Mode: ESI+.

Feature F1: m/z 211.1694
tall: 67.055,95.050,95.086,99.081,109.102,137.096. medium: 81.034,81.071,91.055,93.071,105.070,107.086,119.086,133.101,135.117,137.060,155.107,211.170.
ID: The ion is C13H23O2+. Confidence 0.99. Collision energy 27.5.
Fragment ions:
  67.055 = C5H7+ (loss of C8H16O2)
  81.034 = C5H5O+ (loss of C8H18O)
  81.071 = C6H9+ (loss of C7H14O2)
  91.055 = C7H7+ (loss of C6H16O2)
  93.071 = C7H9+ (loss of C6H14O2)
  95.050 = C6H7O+ (loss of C7H16O)
  95.086 = C7H11+ (loss of C6H12O2)
  99.081 = C6H11O+ (loss of C7H12O)
  105.070 = C8H9+ (loss of C5H14O2)
  107.086 = C8H11+ (loss of C5H12O2)
  109.102 = C8H13+ (loss of C5H10O2)
  133.101 = C10H13+ (loss of C3H10O2)
  135.117 = C10H15+ (loss of C3H8O2)
  137.096 = C9H13O+ (loss of C4H10O)
  155.107 = C9H15O2+ (loss of C4H8)
  211.170 = C13H23O2+ (precursor)

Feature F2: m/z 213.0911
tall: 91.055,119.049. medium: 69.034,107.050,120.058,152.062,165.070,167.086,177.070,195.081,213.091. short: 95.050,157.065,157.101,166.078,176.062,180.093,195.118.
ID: The ion is C14H13O2+. Confidence 1.00. Collision energy 27.5.
Fragment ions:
  69.034 = C4H5O+ (loss of C10H8O)
  91.055 = C7H7+ (loss of C7H6O2)
  95.050 = C6H7O+ (loss of C8H6O)
  107.050 = C7H7O+ (loss of C7H6O)
  119.049 = C8H7O+ (loss of C6H6O)
  165.070 = C13H9+ (loss of CH4O2)
  167.086 = C13H11+ (loss of CH2O2)
  177.070 = C14H9+ (loss of 2 H2O)
  195.081 = C14H11O+ (loss of H2O)
  213.091 = C14H13O2+ (precursor)

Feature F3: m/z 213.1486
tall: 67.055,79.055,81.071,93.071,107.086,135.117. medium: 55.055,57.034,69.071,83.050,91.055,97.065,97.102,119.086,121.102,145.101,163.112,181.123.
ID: The ion is C12H21O3+. Confidence 1.00. Collision energy 27.5.
Candidates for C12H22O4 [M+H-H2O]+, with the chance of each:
  Dodecanedioic acid, O=C(O)CCCCCCCCCCC(=O)O, p=13%
  something else, p=87%
Fragment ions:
  55.055 = C4H7+ (loss of C8H14O3)
  57.034 = C3H5O+ (loss of C9H16O2)
  67.055 = C5H7+ (loss of C7H14O3)
  69.071 = C5H9+ (loss of C7H12O3)
  79.055 = C6H7+ (loss of C6H14O3)
  81.071 = C6H9+ (loss of C6H12O3)
  83.050 = C5H7O+ (loss of C7H14O2)
  91.055 = C7H7+ (loss of C5H14O3)
  93.071 = C7H9+ (loss of C5H12O3)
  97.065 = C6H9O+ (loss of C6H12O2)
  97.102 = C7H13+ (loss of C5H8O3)
  107.086 = C8H11+ (loss of C4H10O3)
  119.086 = C9H11+ (loss of C3H10O3)
  121.102 = C9H13+ (loss of C3H8O3)
  135.117 = C10H15+ (loss of C2H6O3)
  145.101 = C11H13+ (loss of CH8O3)
  163.112 = C11H15O+ (loss of CH6O2)
  181.123 = C11H17O2+ (loss of CH4O)

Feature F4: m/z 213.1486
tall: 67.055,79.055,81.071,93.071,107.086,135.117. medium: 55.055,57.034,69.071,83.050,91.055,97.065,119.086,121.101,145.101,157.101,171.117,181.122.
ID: The ion is C12H21O3+. Confidence 1.00. Collision energy 27.5.
Candidates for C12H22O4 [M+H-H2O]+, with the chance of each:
  Dodecanedioic acid, O=C(O)CCCCCCCCCCC(=O)O, p=13%
  something else, p=87%
Fragment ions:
  55.055 = C4H7+ (loss of C8H14O3)
  57.034 = C3H5O+ (loss of C9H16O2)
  67.055 = C5H7+ (loss of C7H14O3)
  69.071 = C5H9+ (loss of C7H12O3)
  79.055 = C6H7+ (loss of C6H14O3)
  81.071 = C6H9+ (loss of C6H12O3)
  83.050 = C5H7O+ (loss of C7H14O2)
  91.055 = C7H7+ (loss of C5H14O3)
  93.071 = C7H9+ (loss of C5H12O3)
  97.065 = C6H9O+ (loss of C6H12O2)
  107.086 = C8H11+ (loss of C4H10O3)
  119.086 = C9H11+ (loss of C3H10O3)
  121.101 = C9H13+ (loss of C3H8O3)
  135.117 = C10H15+ (loss of C2H6O3)
  145.101 = C11H13+ (loss of CH8O3)
  181.122 = C11H17O2+ (loss of CH4O)

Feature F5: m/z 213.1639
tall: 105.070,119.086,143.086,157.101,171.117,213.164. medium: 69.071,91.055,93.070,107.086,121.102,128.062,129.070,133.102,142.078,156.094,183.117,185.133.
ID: The ion is C16H21+. Confidence 1.00. Collision energy 27.5.
Fragment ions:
  69.071 = C5H9+ (loss of C11H12)
  91.055 = C7H7+ (loss of C9H14)
  93.070 = C7H9+ (loss of C9H12)
  105.070 = C8H9+ (loss of C8H12)
  107.086 = C8H11+ (loss of C8H10)
  119.086 = C9H11+ (loss of C7H10)
  121.102 = C9H13+ (loss of C7H8)
  128.062 = C10H8+•
  129.070 = C10H9+ (loss of C6H12)
  133.102 = C10H13+ (loss of C6H8)
  142.078 = C11H10+•
  143.086 = C11H11+ (loss of C5H10)
  156.094 = C12H12+•
  157.101 = C12H13+ (loss of C4H8)
  171.117 = C13H15+ (loss of C3H6)
  183.117 = C14H15+ (loss of C2H6)
  185.133 = C14H17+ (loss of C2H4)
  213.164 = C16H21+ (precursor)

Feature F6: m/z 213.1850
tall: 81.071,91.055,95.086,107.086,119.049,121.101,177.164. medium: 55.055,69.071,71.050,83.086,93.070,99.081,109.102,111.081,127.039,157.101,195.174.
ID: Ion C13H25O2+, likely [M+H]+ of C13H24O2; structure open. Confidence 0.95. Collision energy 27.5.
Fragment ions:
  55.055 = C4H7+ (loss of C9H18O2)
  69.071 = C5H9+ (loss of C8H16O2)
  71.050 = C4H7O+ (loss of C9H18O)
  81.071 = C6H9+ (loss of C7H16O2)
  83.086 = C6H11+ (loss of C7H14O2)
  91.055 = C7H7+ (loss of C6H18O2)
  93.070 = C7H9+ (loss of C6H16O2)
  95.086 = C7H11+ (loss of C6H14O2)
  99.081 = C6H11O+ (loss of C7H14O)
  107.086 = C8H11+ (loss of C5H14O2)
  109.102 = C8H13+ (loss of C5H12O2)
  111.081 = C7H11O+ (loss of C6H14O)
  177.164 = C13H21+ (loss of 2 H2O)
  195.174 = C13H23O+ (loss of H2O)

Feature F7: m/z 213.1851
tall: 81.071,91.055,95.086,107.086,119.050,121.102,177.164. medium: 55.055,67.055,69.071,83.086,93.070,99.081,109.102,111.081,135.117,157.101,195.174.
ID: Ion C13H25O2+, likely [M+H]+ of C13H24O2; structure open. Confidence 0.95. Collision energy 27.5.
Fragment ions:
  55.055 = C4H7+ (loss of C9H18O2)
  67.055 = C5H7+ (loss of C8H18O2)
  69.071 = C5H9+ (loss of C8H16O2)
  81.071 = C6H9+ (loss of C7H16O2)
  83.086 = C6H11+ (loss of C7H14O2)
  91.055 = C7H7+ (loss of C6H18O2)
  93.070 = C7H9+ (loss of C6H16O2)
  95.086 = C7H11+ (loss of C6H14O2)
  99.081 = C6H11O+ (loss of C7H14O)
  107.086 = C8H11+ (loss of C5H14O2)
  109.102 = C8H13+ (loss of C5H12O2)
  111.081 = C7H11O+ (loss of C6H14O)
  135.117 = C10H15+ (loss of C3H10O2)
  177.164 = C13H21+ (loss of 2 H2O)
  195.174 = C13H23O+ (loss of H2O)

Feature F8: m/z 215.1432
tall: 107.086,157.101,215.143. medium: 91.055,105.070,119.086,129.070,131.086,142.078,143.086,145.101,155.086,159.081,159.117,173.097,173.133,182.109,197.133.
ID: The ion is C15H19O+. Confidence 1.00. Collision energy 27.5.
Fragment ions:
  91.055 = C7H7+ (loss of C8H12O)
  105.070 = C8H9+ (loss of C7H10O)
  107.086 = C8H11+ (loss of C7H8O)
  119.086 = C9H11+ (loss of C6H8O)
  129.070 = C10H9+ (loss of C5H10O)
  131.086 = C10H11+ (loss of C5H8O)
  142.078 = C11H10+•
  143.086 = C11H11+ (loss of C4H8O)
  145.101 = C11H13+ (loss of C4H6O)
  155.086 = C12H11+ (loss of C3H8O)
  157.101 = C12H13+ (loss of C3H6O)
  159.081 = C11H11O+ (loss of C4H8)
  159.117 = C12H15+ (loss of C3H4O)
  173.097 = C12H13O+ (loss of C3H6)
  173.133 = C13H17+ (loss of C2H2O)
  182.109 = C14H14+•
  197.133 = C15H17+ (loss of H2O)
  215.143 = C15H19O+ (precursor)

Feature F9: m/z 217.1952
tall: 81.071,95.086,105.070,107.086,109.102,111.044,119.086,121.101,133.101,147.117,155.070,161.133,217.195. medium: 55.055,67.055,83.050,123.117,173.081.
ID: The ion is C16H25+. Confidence 1.00. Collision energy 27.5.
Fragment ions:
  55.055 = C4H7+ (loss of C12H18)
  67.055 = C5H7+ (loss of C11H18)
  81.071 = C6H9+ (loss of C10H16)
  95.086 = C7H11+ (loss of C9H14)
  105.070 = C8H9+ (loss of C8H16)
  107.086 = C8H11+ (loss of C8H14)
  109.102 = C8H13+ (loss of C8H12)
  119.086 = C9H11+ (loss of C7H14)
  121.101 = C9H13+ (loss of C7H12)
  123.117 = C9H15+ (loss of C7H10)
  133.101 = C10H13+ (loss of C6H12)
  147.117 = C11H15+ (loss of C5H10)
  161.133 = C12H17+ (loss of C4H8)
  217.195 = C16H25+ (precursor)

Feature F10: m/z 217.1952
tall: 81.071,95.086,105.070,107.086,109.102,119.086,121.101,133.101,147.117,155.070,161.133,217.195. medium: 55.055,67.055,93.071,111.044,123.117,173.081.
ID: The ion is C16H25+. Confidence 1.00. Collision energy 27.5.
Fragment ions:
  55.055 = C4H7+ (loss of C12H18)
  67.055 = C5H7+ (loss of C11H18)
  81.071 = C6H9+ (loss of C10H16)
  93.071 = C7H9+ (loss of C9H16)
  95.086 = C7H11+ (loss of C9H14)
  105.070 = C8H9+ (loss of C8H16)
  107.086 = C8H11+ (loss of C8H14)
  109.102 = C8H13+ (loss of C8H12)
  119.086 = C9H11+ (loss of C7H14)
  121.101 = C9H13+ (loss of C7H12)
  123.117 = C9H15+ (loss of C7H10)
  133.101 = C10H13+ (loss of C6H12)
  147.117 = C11H15+ (loss of C5H10)
  161.133 = C12H17+ (loss of C4H8)
  217.195 = C16H25+ (precursor)

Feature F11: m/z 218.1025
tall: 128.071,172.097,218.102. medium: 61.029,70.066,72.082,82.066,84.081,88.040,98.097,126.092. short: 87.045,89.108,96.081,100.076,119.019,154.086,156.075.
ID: Ion C9H16NO5+, likely [M+H]+ of C9H15NO5; structure open. Confidence 0.94. Collision energy 27.5.
Candidates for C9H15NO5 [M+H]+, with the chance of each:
  O=C(O)C(O)CCN1CCCC1C(=O)O (in silico), p=9%
  CC(O)(CN1CCCC1C(=O)O)C(=O)O (in silico), p=8%
  something else, p=83%
Fragment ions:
  61.029 = C2H5O2+ (loss of C7H11NO3)
  70.066 = C4H8N+ (loss of C5H8O5)
  72.082 = C4H10N+ (loss of C5H6O5)
  82.066 = C5H8N+ (loss of C4H8O5)
  84.081 = C5H10N+ (loss of C4H6O5)
  88.040 = C3H6NO2+ (loss of C6H10O3)
  98.097 = C6H12N+ (loss of C3H4O5)
  126.092 = C7H12NO+ (loss of C2H4O4)
  128.071 = C6H10NO2+ (loss of C3H6O3)
  172.097 = C8H14NO3+ (loss of CH2O2)
  218.102 = C9H16NO5+ (precursor)

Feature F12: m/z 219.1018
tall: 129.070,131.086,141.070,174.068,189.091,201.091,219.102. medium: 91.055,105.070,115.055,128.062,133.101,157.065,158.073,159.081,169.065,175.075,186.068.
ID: The ion is C13H15O3+. Confidence 1.00. Collision energy 27.5.
Fragment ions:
  91.055 = C7H7+ (loss of C6H8O3)
  105.070 = C8H9+ (loss of C5H6O3)
  115.055 = C9H7+ (loss of C4H8O3)
  128.062 = C10H8+•
  129.070 = C10H9+ (loss of C3H6O3)
  131.086 = C10H11+ (loss of C3H4O3)
  133.101 = C10H13+ (loss of C3H2O3)
  141.070 = C11H9+ (loss of C2H6O3)
  157.065 = C11H9O+ (loss of C2H6O2)
  158.073 = C11H10O+•
  159.081 = C11H11O+ (loss of C2H4O2)
  169.065 = C12H9O+ (loss of CH6O2)
  174.068 = C11H10O2+•
  175.075 = C11H11O2+ (loss of C2H4O)
  186.068 = C12H10O2+•
  189.091 = C12H13O2+ (loss of CH2O)
  201.091 = C13H13O2+ (loss of H2O)
  219.102 = C13H15O3+ (precursor)

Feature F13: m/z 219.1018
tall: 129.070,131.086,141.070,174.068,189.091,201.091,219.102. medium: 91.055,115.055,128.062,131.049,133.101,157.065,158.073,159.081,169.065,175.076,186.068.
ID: The ion is C13H15O3+. Confidence 1.00. Collision energy 27.5.
Fragment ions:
  91.055 = C7H7+ (loss of C6H8O3)
  115.055 = C9H7+ (loss of C4H8O3)
  128.062 = C10H8+•
  129.070 = C10H9+ (loss of C3H6O3)
  131.049 = C9H7O+ (loss of C4H8O2)
  131.086 = C10H11+ (loss of C3H4O3)
  133.101 = C10H13+ (loss of C3H2O3)
  141.070 = C11H9+ (loss of C2H6O3)
  157.065 = C11H9O+ (loss of C2H6O2)
  158.073 = C11H10O+•
  159.081 = C11H11O+ (loss of C2H4O2)
  169.065 = C12H9O+ (loss of CH6O2)
  174.068 = C11H10O2+•
  175.076 = C11H11O2+ (loss of C2H4O)
  186.068 = C12H10O2+•
  189.091 = C12H13O2+ (loss of CH2O)
  201.091 = C13H13O2+ (loss of H2O)
  219.102 = C13H15O3+ (precursor)

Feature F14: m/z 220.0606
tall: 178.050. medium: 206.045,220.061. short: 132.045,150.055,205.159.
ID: Ion C11H10NO4+, likely [M+H]+ of C11H9NO4; structure open. Confidence 0.98. Collision energy 27.5.
Fragment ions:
  178.050 = C9H8NO3+ (loss of C2H2O)
  206.045 = C10H8NO4+ (loss of CH2)
  220.061 = C11H10NO4+ (precursor)

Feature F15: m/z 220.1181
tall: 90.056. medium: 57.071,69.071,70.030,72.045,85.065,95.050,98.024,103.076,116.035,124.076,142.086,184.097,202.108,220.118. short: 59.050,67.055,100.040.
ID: pantothenic acid, C9H17NO5, [M+H]+, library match (level 2). SMILES CC(C)(CO)C(O)C(=O)NCCC(=O)O. Collision energy 27.5.
Fragment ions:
  57.071 = C4H9+ (loss of C5H9NO5)
  59.050 = C3H7O+ (loss of C6H11NO4)
  67.055 = C5H7+ (loss of C4H11NO5)
  69.071 = C5H9+ (loss of C4H9NO5)
  70.030 = C3H4NO+ (loss of C6H14O4)
  72.045 = C3H6NO+ (loss of C6H12O4)
  85.065 = C5H9O+ (loss of C4H9NO4)
  90.056 = C3H8NO2+ (loss of C6H10O3)
  95.050 = C6H7O+ (loss of C3H11NO4)
  98.024 = C4H4NO2+ (loss of C5H14O3)
  100.040 = C4H6NO2+ (loss of C5H12O3)
  103.076 = C5H11O2+ (*C(O)C(C)(C)CO)
  116.035 = C4H6NO3+ (*C(=O)NCCC(=O)O)
  124.076 = C7H10NO+ (loss of C2H8O4)
  142.086 = C7H12NO2+ (loss of C2H6O3)
  184.097 = C9H14NO3+ (loss of 2 H2O)
  202.108 = C9H16NO4+ (loss of H2O)
  220.118 = C9H18NO5+ (precursor)

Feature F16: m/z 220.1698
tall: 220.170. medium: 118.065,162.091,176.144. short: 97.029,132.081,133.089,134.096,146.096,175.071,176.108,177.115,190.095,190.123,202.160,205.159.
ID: Ion C14H22NO+, likely [M+H]+ of C14H21NO; structure open. Confidence 0.98. Collision energy 27.5.
Candidates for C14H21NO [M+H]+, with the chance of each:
  4-(4-butylphenyl)morpholine, CCCCc1ccc(N2CCOCC2)cc1, p=14%
  4-[4-(2-methylpropyl)phenyl]morpholine, CC(C)Cc1ccc(N2CCOCC2)cc1, p=5%
  4-[3-(2-methylpropyl)phenyl]morpholine, CC(C)Cc1cccc(N2CCOCC2)c1, p=4%
  something else, p=77%
Fragment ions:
  118.065 = C8H8N+ (loss of C6H14O)
  132.081 = C9H10N+ (loss of C5H12O)
  146.096 = C10H12N+ (loss of C4H10O)
  162.091 = C10H12NO+ (loss of C4H10)
  176.108 = C11H14NO+ (loss of C3H8)
  176.144 = C12H18N+ (loss of C2H4O)
  190.123 = C12H16NO+ (loss of C2H6)
  220.170 = C14H22NO+ (precursor)

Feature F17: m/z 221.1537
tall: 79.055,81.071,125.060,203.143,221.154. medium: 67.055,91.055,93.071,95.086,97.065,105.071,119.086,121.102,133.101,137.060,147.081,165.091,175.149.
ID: Ion C14H21O2+, likely [M+H]+ of C14H20O2; structure open. Confidence 0.95. Collision energy 27.5.
Fragment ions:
  67.055 = C5H7+ (loss of C9H14O2)
  79.055 = C6H7+ (loss of C8H14O2)
  81.071 = C6H9+ (loss of C8H12O2)
  91.055 = C7H7+ (loss of C7H14O2)
  93.071 = C7H9+ (loss of C7H12O2)
  95.086 = C7H11+ (loss of C7H10O2)
  97.065 = C6H9O+ (loss of C8H12O)
  105.071 = C8H9+ (loss of C6H12O2)
  119.086 = C9H11+ (loss of C5H10O2)
  121.102 = C9H13+ (loss of C5H8O2)
  125.060 = C7H9O2+ (loss of C7H12)
  133.101 = C10H13+ (loss of C4H8O2)
  137.060 = C8H9O2+ (loss of C6H12)
  147.081 = C10H11O+ (loss of C4H10O)
  165.091 = C10H13O2+ (loss of C4H8)
  175.149 = C13H19+ (loss of CH2O2)
  203.143 = C14H19O+ (loss of H2O)
  221.154 = C14H21O2+ (precursor)

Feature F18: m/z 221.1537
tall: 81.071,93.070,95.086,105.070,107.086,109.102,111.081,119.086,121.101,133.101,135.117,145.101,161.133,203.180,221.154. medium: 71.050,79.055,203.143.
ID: The ion is C14H21O2+. Confidence 1.00. Collision energy 27.5.
Fragment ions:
  71.050 = C4H7O+ (loss of C10H14O)
  79.055 = C6H7+ (loss of C8H14O2)
  81.071 = C6H9+ (loss of C8H12O2)
  93.070 = C7H9+ (loss of C7H12O2)
  95.086 = C7H11+ (loss of C7H10O2)
  105.070 = C8H9+ (loss of C6H12O2)
  107.086 = C8H11+ (loss of C6H10O2)
  109.102 = C8H13+ (loss of C6H8O2)
  111.081 = C7H11O+ (loss of C7H10O)
  119.086 = C9H11+ (loss of C5H10O2)
  121.101 = C9H13+ (loss of C5H8O2)
  133.101 = C10H13+ (loss of C4H8O2)
  135.117 = C10H15+ (loss of C4H6O2)
  145.101 = C11H13+ (loss of C3H8O2)
  161.133 = C12H17+ (loss of C2H4O2)
  203.143 = C14H19O+ (loss of H2O)
  221.154 = C14H21O2+ (precursor)

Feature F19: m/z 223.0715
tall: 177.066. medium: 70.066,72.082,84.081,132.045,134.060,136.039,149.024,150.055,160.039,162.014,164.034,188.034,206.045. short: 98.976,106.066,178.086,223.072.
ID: Ion C10H11N2O4+, likely [M+H]+ of C10H10N2O4; structure open. Confidence 0.97. Collision energy 27.5.
Candidates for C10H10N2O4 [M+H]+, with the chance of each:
  2-amino-3-(2-oxo-3H-1,3-benzoxazol-6-yl)propanoic acid, NC(Cc1ccc2[nH]c(=O)oc2c1)C(=O)O, p=36%
  2-amino-3-(2-oxo-3H-1,3-benzoxazol-5-yl)propanoic acid, NC(Cc1ccc2oc(=O)[nH]c2c1)C(=O)O, p=16%
  NC(Cc1ccc(O)c(N=C=O)c1)C(=O)O (in silico), p=3%
  something else, p=45%
Fragment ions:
  70.066 = C4H8N+ (loss of C6H3NO4)
  132.045 = C8H6NO+ (loss of C2H5NO3)
  134.060 = C8H8NO+ (loss of C2H3NO3)
  136.039 = C7H6NO2+ (loss of C3H5NO2)
  149.024 = C8H5O3+ (loss of C2H6N2O)
  150.055 = C8H8NO2+ (loss of C2H3NO2)
  160.039 = C9H6NO2+ (loss of CH5NO2)
  164.034 = C8H6NO3+ (loss of C2H5NO)
  177.066 = C9H9N2O2+ (loss of CH2O2)
  188.034 = C10H6NO3+ (loss of H2O + NH3)
  206.045 = C10H8NO4+ (loss of NH3)
  223.072 = C10H11N2O4+ (precursor)

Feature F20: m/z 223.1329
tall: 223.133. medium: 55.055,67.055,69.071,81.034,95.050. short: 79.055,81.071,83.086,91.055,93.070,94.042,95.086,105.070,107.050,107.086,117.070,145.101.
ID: The ion is C13H19O3+. Confidence 0.99. Collision energy 27.5.
Fragment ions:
  55.055 = C4H7+ (loss of C9H12O3)
  67.055 = C5H7+ (loss of C8H12O3)
  69.071 = C5H9+ (loss of C8H10O3)
  79.055 = C6H7+ (loss of C7H12O3)
  81.034 = C5H5O+ (loss of C8H14O2)
  81.071 = C6H9+ (loss of C7H10O3)
  83.086 = C6H11+ (loss of C7H8O3)
  91.055 = C7H7+ (loss of C6H12O3)
  93.070 = C7H9+ (loss of C6H10O3)
  94.042 = C6H6O+•
  95.050 = C6H7O+ (loss of C7H12O2)
  95.086 = C7H11+ (loss of C6H8O3)
  105.070 = C8H9+ (loss of C5H10O3)
  107.050 = C7H7O+ (loss of C6H12O2)
  107.086 = C8H11+ (loss of C5H8O3)
  117.070 = C9H9+ (loss of C4H10O3)
  145.101 = C11H13+ (loss of C2H6O3)
  223.133 = C13H19O3+ (precursor)

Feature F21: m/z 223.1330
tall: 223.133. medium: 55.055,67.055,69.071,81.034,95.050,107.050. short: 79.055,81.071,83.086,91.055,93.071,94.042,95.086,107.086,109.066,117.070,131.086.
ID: The ion is C13H19O3+. Confidence 0.99. Collision energy 27.5.
Fragment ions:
  55.055 = C4H7+ (loss of C9H12O3)
  67.055 = C5H7+ (loss of C8H12O3)
  69.071 = C5H9+ (loss of C8H10O3)
  79.055 = C6H7+ (loss of C7H12O3)
  81.034 = C5H5O+ (loss of C8H14O2)
  81.071 = C6H9+ (loss of C7H10O3)
  83.086 = C6H11+ (loss of C7H8O3)
  91.055 = C7H7+ (loss of C6H12O3)
  93.071 = C7H9+ (loss of C6H10O3)
  94.042 = C6H6O+•
  95.050 = C6H7O+ (loss of C7H12O2)
  95.086 = C7H11+ (loss of C6H8O3)
  107.050 = C7H7O+ (loss of C6H12O2)
  107.086 = C8H11+ (loss of C5H8O3)
  109.066 = C7H9O+ (loss of C6H10O2)
  117.070 = C9H9+ (loss of C4H10O3)
  131.086 = C10H11+ (loss of C3H8O3)
  223.133 = C13H19O3+ (precursor)

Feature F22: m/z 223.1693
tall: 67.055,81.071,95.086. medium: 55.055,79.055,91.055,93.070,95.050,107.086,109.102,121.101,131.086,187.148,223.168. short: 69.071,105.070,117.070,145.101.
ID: The ion is C14H23O2+. Confidence 1.00. Collision energy 27.5.
Fragment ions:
  55.055 = C4H7+ (loss of C10H16O2)
  67.055 = C5H7+ (loss of C9H16O2)
  69.071 = C5H9+ (loss of C9H14O2)
  79.055 = C6H7+ (loss of C8H16O2)
  81.071 = C6H9+ (loss of C8H14O2)
  91.055 = C7H7+ (loss of C7H16O2)
  93.070 = C7H9+ (loss of C7H14O2)
  95.050 = C6H7O+ (loss of C8H16O)
  95.086 = C7H11+ (loss of C7H12O2)
  105.070 = C8H9+ (loss of C6H14O2)
  107.086 = C8H11+ (loss of C6H12O2)
  109.102 = C8H13+ (loss of C6H10O2)
  117.070 = C9H9+ (loss of C5H14O2)
  121.101 = C9H13+ (loss of C5H10O2)
  145.101 = C11H13+ (loss of C3H10O2)
  187.148 = C14H19+ (loss of 2 H2O)
  223.168 = C14H23O2+ (precursor)

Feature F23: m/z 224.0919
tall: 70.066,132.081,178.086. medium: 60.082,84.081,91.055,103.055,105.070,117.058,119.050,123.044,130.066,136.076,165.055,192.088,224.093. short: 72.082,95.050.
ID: Ion C11H14NO4+, likely [M+H]+ of C11H13NO4; structure open. Confidence 0.92. Collision energy 27.5.
Candidates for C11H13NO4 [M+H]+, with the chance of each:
  2-(carboxymethylamino)-3-phenylpropanoic acid, O=C(O)CNC(Cc1ccccc1)C(=O)O, p=48%
  something else, p=52%
Fragment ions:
  60.082 = C3H10N+ (loss of C8H4O4)
  70.066 = C4H8N+ (loss of C7H6O4)
  72.082 = C4H10N+ (loss of C7H4O4)
  84.081 = C5H10N+ (loss of C6H4O4)
  91.055 = C7H7+ (loss of C4H7NO4)
  95.050 = C6H7O+ (loss of C5H7NO3)
  103.055 = C8H7+ (loss of C3H7NO4)
  105.070 = C8H9+ (loss of C3H5NO4)
  119.050 = C8H7O+ (loss of C3H7NO3)
  123.044 = C7H7O2+ (loss of C4H7NO2)
  130.066 = C9H8N+ (loss of C2H6O4)
  132.081 = C9H10N+ (loss of C2H4O4)
  136.076 = C8H10NO+ (loss of C3H4O3)
  165.055 = C9H9O3+ (loss of C2H5NO)
  178.086 = C10H12NO2+ (loss of CH2O2)
  224.093 = C11H14NO4+ (precursor)

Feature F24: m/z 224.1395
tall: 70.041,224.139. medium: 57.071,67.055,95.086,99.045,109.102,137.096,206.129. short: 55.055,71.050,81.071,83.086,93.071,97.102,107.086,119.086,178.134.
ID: Ion C11H18N3O2+, likely [M+H]+ of C11H17N3O2; structure open. Confidence 0.97. Collision energy 27.5.
Fragment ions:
  57.071 = C4H9+ (loss of C7H9N3O2)
  67.055 = C5H7+ (loss of C6H11N3O2)
  95.086 = C7H11+ (loss of C4H7N3O2)
  99.045 = C5H7O2+ (loss of C6H11N3)
  109.102 = C8H13+ (loss of C3H5N3O2)
  137.096 = C9H13O+ (loss of C2H5N3O)
  206.129 = C11H16N3O+ (loss of H2O)
  224.139 = C11H18N3O2+ (precursor)

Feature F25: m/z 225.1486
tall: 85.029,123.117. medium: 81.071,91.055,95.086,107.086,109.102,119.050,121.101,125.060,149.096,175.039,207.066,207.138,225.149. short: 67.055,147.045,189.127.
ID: The ion is C13H21O3+. Confidence 1.00. Collision energy 27.5.
Fragment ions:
  67.055 = C5H7+ (loss of C8H14O3)
  81.071 = C6H9+ (loss of C7H12O3)
  85.029 = C4H5O2+ (loss of C9H16O)
  91.055 = C7H7+ (loss of C6H14O3)
  95.086 = C7H11+ (loss of C6H10O3)
  107.086 = C8H11+ (loss of C5H10O3)
  109.102 = C8H13+ (loss of C5H8O3)
  119.050 = C8H7O+ (loss of C5H14O2)
  121.101 = C9H13+ (loss of C4H8O3)
  123.117 = C9H15+ (loss of C4H6O3)
  125.060 = C7H9O2+ (loss of C6H12O)
  149.096 = C10H13O+ (loss of C3H8O2)
  189.127 = C13H17O+ (loss of 2 H2O)
  207.138 = C13H19O2+ (loss of H2O)
  225.149 = C13H21O3+ (precursor)

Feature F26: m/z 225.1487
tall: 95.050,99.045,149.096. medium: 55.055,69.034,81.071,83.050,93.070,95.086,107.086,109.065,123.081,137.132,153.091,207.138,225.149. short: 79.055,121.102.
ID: The ion is C13H21O3+. Confidence 1.00. Collision energy 27.5.
Fragment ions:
  55.055 = C4H7+ (loss of C9H14O3)
  69.034 = C4H5O+ (loss of C9H16O2)
  79.055 = C6H7+ (loss of C7H14O3)
  81.071 = C6H9+ (loss of C7H12O3)
  83.050 = C5H7O+ (loss of C8H14O2)
  93.070 = C7H9+ (loss of C6H12O3)
  95.050 = C6H7O+ (loss of C7H14O2)
  95.086 = C7H11+ (loss of C6H10O3)
  99.045 = C5H7O2+ (loss of C8H14O)
  107.086 = C8H11+ (loss of C5H10O3)
  109.065 = C7H9O+ (loss of C6H12O2)
  121.102 = C9H13+ (loss of C4H8O3)
  123.081 = C8H11O+ (loss of C5H10O2)
  137.132 = C10H17+ (loss of C3H4O3)
  149.096 = C10H13O+ (loss of C3H8O2)
  153.091 = C9H13O2+ (loss of C4H8O)
  207.138 = C13H19O2+ (loss of H2O)
  225.149 = C13H21O3+ (precursor)

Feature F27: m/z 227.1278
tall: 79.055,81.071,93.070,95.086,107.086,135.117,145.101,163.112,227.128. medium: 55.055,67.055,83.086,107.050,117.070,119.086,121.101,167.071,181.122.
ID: Ion C12H19O4+, likely [M+H]+ of C12H18O4; structure open. Confidence 0.86. Collision energy 27.5.
Fragment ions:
  55.055 = C4H7+ (loss of C8H12O4)
  67.055 = C5H7+ (loss of C7H12O4)
  79.055 = C6H7+ (loss of C6H12O4)
  81.071 = C6H9+ (loss of C6H10O4)
  83.086 = C6H11+ (loss of C6H8O4)
  93.070 = C7H9+ (loss of C5H10O4)
  95.086 = C7H11+ (loss of C5H8O4)
  107.050 = C7H7O+ (loss of C5H12O3)
  107.086 = C8H11+ (loss of C4H8O4)
  117.070 = C9H9+ (loss of C3H10O4)
  119.086 = C9H11+ (loss of C3H8O4)
  121.101 = C9H13+ (loss of C3H6O4)
  135.117 = C10H15+ (loss of C2H4O4)
  145.101 = C11H13+ (loss of CH6O4)
  163.112 = C11H15O+ (loss of CH2O2 + H2O)
  167.071 = C9H11O3+ (loss of C3H8O)
  181.122 = C11H17O2+ (loss of CH2O2)
  227.128 = C12H19O4+ (precursor)

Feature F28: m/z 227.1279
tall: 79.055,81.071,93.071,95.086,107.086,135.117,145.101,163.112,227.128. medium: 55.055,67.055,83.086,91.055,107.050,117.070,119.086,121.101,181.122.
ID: Ion C12H19O4+, likely [M+H]+ of C12H18O4; structure open. Confidence 0.90. Collision energy 27.5.
Fragment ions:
  55.055 = C4H7+ (loss of C8H12O4)
  67.055 = C5H7+ (loss of C7H12O4)
  79.055 = C6H7+ (loss of C6H12O4)
  81.071 = C6H9+ (loss of C6H10O4)
  83.086 = C6H11+ (loss of C6H8O4)
  91.055 = C7H7+ (loss of C5H12O4)
  93.071 = C7H9+ (loss of C5H10O4)
  95.086 = C7H11+ (loss of C5H8O4)
  107.050 = C7H7O+ (loss of C5H12O3)
  107.086 = C8H11+ (loss of C4H8O4)
  117.070 = C9H9+ (loss of C3H10O4)
  119.086 = C9H11+ (loss of C3H8O4)
  121.101 = C9H13+ (loss of C3H6O4)
  135.117 = C10H15+ (loss of C2H4O4)
  145.101 = C11H13+ (loss of CH6O4)
  163.112 = C11H15O+ (loss of CH2O2 + H2O)
  181.122 = C11H17O2+ (loss of CH2O2)
  227.128 = C12H19O4+ (precursor)

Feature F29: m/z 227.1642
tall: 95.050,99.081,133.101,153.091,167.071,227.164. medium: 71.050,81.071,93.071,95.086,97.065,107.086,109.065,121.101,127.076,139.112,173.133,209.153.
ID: Ion C13H23O3+, likely [M+H]+ of C13H22O3; structure open. Confidence 0.93. Collision energy 27.5.
Fragment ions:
  71.050 = C4H7O+ (loss of C9H16O2)
  81.071 = C6H9+ (loss of C7H14O3)
  93.071 = C7H9+ (loss of C6H14O3)
  95.050 = C6H7O+ (loss of C7H16O2)
  95.086 = C7H11+ (loss of C6H12O3)
  97.065 = C6H9O+ (loss of C7H14O2)
  99.081 = C6H11O+ (loss of C7H12O2)
  107.086 = C8H11+ (loss of C5H12O3)
  109.065 = C7H9O+ (loss of C6H14O2)
  121.101 = C9H13+ (loss of C4H10O3)
  127.076 = C7H11O2+ (loss of C6H12O)
  133.101 = C10H13+ (loss of C3H10O3)
  139.112 = C9H15O+ (loss of C4H8O2)
  153.091 = C9H13O2+ (loss of C4H10O)
  173.133 = C13H17+ (loss of 3 H2O)
  209.153 = C13H21O2+ (loss of H2O)
  227.164 = C13H23O3+ (precursor)

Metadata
Organism listed for the study: Pterocarpus macrocarpus
Acquired on: Q Exactive
Title: Reference metabolome of Pterocarpus macrocarpus, several tissues, redundant spectra removed
